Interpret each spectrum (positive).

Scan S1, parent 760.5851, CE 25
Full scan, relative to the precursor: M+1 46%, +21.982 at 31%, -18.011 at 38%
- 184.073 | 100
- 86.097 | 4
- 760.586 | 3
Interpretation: Likely formula C42H82NO8P ([M+H]+, ion C42H83NO8P+). Likely class: Glycerophospholipids. Confidence 0.94. Elutes at 629 s.
Annotated peaks: m/z 86.097 C5H12N+ | m/z 184.073 C5H15NO4P+ | m/z 760.586 precursor

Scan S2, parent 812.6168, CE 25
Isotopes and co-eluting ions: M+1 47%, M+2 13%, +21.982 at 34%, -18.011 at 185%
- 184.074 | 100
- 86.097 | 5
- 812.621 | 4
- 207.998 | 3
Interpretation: Level 3: PC 38:3 | C46H86NO8P | [M+H]+. Elutes at 629 s.
Annotated peaks: m/z 86.097 C5H12N+ | m/z 184.074 C5H15NO4P+ | m/z 812.621 precursor

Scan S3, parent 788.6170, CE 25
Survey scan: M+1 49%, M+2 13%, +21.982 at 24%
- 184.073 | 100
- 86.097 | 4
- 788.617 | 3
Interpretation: Likely formula C44H86NO8P ([M+H]+, ion C44H87NO8P+). Likely class: Glycerophospholipids. Confidence 0.99. Elutes at 637 s.
Annotated peaks: m/z 86.097 C5H12N+ | m/z 184.073 C5H15NO4P+ | m/z 788.617 precursor

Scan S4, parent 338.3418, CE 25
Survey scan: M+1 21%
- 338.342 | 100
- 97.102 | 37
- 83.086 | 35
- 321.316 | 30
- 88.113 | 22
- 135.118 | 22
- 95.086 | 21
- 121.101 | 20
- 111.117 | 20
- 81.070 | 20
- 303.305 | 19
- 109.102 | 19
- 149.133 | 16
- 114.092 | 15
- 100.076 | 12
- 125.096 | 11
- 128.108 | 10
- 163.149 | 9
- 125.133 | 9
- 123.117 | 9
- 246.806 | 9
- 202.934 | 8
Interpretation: Ion formula C22H44NO+; adduct and structure open. Likely class: Fatty Acyls. Confidence 1.00. Elutes at 628 s.
Annotated peaks: m/z 81.070 C6H9+ | m/z 83.086 C6H11+ | m/z 88.113 C5H14N+ | m/z 95.086 C7H11+ | m/z 97.102 C7H13+ | m/z 100.076 C5H10NO+ | m/z 109.102 C8H13+ | m/z 111.117 C8H15+ | m/z 114.092 C6H12NO+ | m/z 121.101 C9H13+ | m/z 123.117 C9H15+ | m/z 125.096 C8H13O+ | m/z 125.133 C9H17+ | m/z 128.108 C7H14NO+ | m/z 135.118 C10H15+ | m/z 149.133 C11H17+ | m/z 163.149 C12H19+ | m/z 321.316 C22H41O+ loss of NH3 | m/z 338.342 precursor

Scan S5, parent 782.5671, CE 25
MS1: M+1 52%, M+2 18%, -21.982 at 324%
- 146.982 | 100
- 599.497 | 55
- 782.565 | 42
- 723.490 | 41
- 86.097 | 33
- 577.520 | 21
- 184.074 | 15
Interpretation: [M+Na]+ of PC 34:1, C42H82NO8P. Confidence 0.95. Elutes at 630 s.
Annotated peaks: m/z 86.097 C5H12N+ | m/z 146.982 C2H5NaO4P+ | m/z 782.565 precursor

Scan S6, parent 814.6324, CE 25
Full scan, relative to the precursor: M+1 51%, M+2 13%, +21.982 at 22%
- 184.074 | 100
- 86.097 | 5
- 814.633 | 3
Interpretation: Likely formula C46H88NO8P ([M+H]+, ion C46H89NO8P+). Likely class: Glycerophospholipids. Confidence 0.96. Elutes at 637 s.
Annotated peaks: m/z 86.097 C5H12N+ | m/z 184.074 C5H15NO4P+ | m/z 814.633 precursor

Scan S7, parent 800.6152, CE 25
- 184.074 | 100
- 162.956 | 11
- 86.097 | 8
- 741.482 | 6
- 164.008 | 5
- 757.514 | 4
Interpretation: Tentative composition C45H87NO8P+. Elutes at 633 s.
Annotated peaks: m/z 86.097 C5H12N+ | m/z 184.074 C5H15NO4P+

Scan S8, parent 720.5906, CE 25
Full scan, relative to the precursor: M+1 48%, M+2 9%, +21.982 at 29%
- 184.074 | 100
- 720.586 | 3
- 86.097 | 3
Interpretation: Ion formula C40H83NO7P+; adduct and structure open. Likely class: Glycerophospholipids. Confidence 1.00. Elutes at 632 s.
Annotated peaks: m/z 184.074 C5H15NO4P+ | m/z 720.586 precursor

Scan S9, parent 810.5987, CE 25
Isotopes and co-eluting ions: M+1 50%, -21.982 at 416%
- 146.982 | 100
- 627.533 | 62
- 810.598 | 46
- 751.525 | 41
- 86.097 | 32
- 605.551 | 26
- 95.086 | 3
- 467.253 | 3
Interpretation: [M+Na]+ of PC 36:1, C44H86NO8P. Another ion of the same compound would help confirm this. Confidence 0.92. Elutes at 637 s.
Annotated peaks: m/z 86.097 C5H12N+ | m/z 146.982 C2H5NaO4P+ | m/z 605.551 C37H74NaO4+ | m/z 810.598 precursor

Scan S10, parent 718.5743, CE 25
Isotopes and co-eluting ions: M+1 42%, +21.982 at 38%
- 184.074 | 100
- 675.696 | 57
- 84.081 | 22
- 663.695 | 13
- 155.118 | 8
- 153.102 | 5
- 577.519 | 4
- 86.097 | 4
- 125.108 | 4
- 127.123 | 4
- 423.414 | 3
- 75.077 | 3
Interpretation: [M+H]+ of PC O-32:1, C40H80NO7P (rule-based lipid annotation). Elutes at 627 s.
Annotated peaks: m/z 84.081 C5H10N+ | m/z 184.074 C5H15NO4P+

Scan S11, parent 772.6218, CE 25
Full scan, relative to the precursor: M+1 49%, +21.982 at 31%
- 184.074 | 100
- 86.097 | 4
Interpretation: [M+H]+ of PC O-36:2, C44H86NO7P. Confidence 0.97. Elutes at 632 s.
Annotated peaks: m/z 86.097 C5H12N+ | m/z 184.074 C5H15NO4P+

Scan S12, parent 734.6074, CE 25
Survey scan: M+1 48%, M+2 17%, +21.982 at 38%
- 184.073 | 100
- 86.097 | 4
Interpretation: [M+H]+ of PC O-33:0, C41H84NO7P (rule-based lipid annotation). Elutes at 631 s.
Annotated peaks: m/z 184.073 C5H15NO4P+

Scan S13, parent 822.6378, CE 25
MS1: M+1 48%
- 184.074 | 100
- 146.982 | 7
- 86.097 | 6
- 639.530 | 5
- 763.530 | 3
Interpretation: Likely formula C48H88NO7P ([M+H]+, ion C48H89NO7P+). Likely class: Glycerophospholipids. Confidence 0.98. Elutes at 635 s.
Annotated peaks: m/z 86.097 C5H12N+ | m/z 184.074 C5H15NO4P+

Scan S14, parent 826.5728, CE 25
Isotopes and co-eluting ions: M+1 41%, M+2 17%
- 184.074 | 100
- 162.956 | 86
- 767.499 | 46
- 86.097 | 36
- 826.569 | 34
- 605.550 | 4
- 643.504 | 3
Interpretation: [M+K]+ of PC 36:1, C44H86NO8P. Another ion of the same compound would help confirm this. Confidence 0.92. Elutes at 635 s.
Annotated peaks: m/z 86.097 C5H12N+ | m/z 162.956 C2H5KO4P+ | m/z 826.569 precursor

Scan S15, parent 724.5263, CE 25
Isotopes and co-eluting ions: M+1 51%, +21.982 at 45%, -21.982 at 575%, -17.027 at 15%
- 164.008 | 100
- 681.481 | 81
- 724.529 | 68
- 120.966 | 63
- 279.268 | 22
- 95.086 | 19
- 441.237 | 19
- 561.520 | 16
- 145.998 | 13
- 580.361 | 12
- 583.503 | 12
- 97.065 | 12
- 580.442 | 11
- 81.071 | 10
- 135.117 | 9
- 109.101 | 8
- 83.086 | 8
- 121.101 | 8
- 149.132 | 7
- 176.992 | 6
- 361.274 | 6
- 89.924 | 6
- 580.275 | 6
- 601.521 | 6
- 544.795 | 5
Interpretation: Likely formula C39H76NO7P ([M+Na]+, ion C39H76NNaO7P+). Likely class: Glycerophospholipids. Confidence 0.92. Elutes at 633 s.
Annotated peaks: m/z 81.071 C6H9+ | m/z 83.086 C6H11+ | m/z 95.086 C7H11+ | m/z 97.065 C6H9O+ | m/z 109.101 C8H13+ | m/z 121.101 C9H13+ | m/z 135.117 C10H15+ | m/z 145.998 C2H6NNaO3P+ | m/z 164.008 C2H8NNaO4P+ | m/z 176.992 C3H7NaO5P+ | m/z 279.268 C17H36NaO+ | m/z 361.274 C21H38NaO3+ | m/z 601.521 C37H70NaO4+ | m/z 724.529 precursor

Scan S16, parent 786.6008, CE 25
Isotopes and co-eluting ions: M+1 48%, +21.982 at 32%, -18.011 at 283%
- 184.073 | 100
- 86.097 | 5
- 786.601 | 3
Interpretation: Ion formula C44H85NO8P+; adduct and structure open. Likely class: Glycerophospholipids. Confidence 1.00. Elutes at 629 s.
Annotated peaks: m/z 86.097 C5H12N+ | m/z 184.073 C5H15NO4P+ | m/z 786.601 precursor

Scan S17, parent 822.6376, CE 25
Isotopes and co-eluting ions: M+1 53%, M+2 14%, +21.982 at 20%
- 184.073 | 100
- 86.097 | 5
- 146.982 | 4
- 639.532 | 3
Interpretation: Likely formula C48H88NO7P ([M+H]+, ion C48H89NO7P+). Likely class: Glycerophospholipids. Confidence 1.00. Elutes at 626 s.
Annotated peaks: m/z 86.097 C5H12N+ | m/z 184.073 C5H15NO4P+

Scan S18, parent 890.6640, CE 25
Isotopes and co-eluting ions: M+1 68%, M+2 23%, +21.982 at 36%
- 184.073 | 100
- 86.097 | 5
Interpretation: [M+H]+ of PC 44:6, C52H92NO8P. Confidence 1.00. Elutes at 634 s.
Annotated peaks: m/z 86.097 C5H12N+ | m/z 184.073 C5H15NO4P+

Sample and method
Species: Homo sapiens
MS platform: Thermo Q Exactive Orbitrap
Extract: methanol-chloroform lipid extraction
Medium: DMEM with 10% fetal bovine serum
Material: renal cancer cells
Method: positive ion mode
Genotype: STBD1 knockdown (shSTBD1)
Strain: RCC4
Title: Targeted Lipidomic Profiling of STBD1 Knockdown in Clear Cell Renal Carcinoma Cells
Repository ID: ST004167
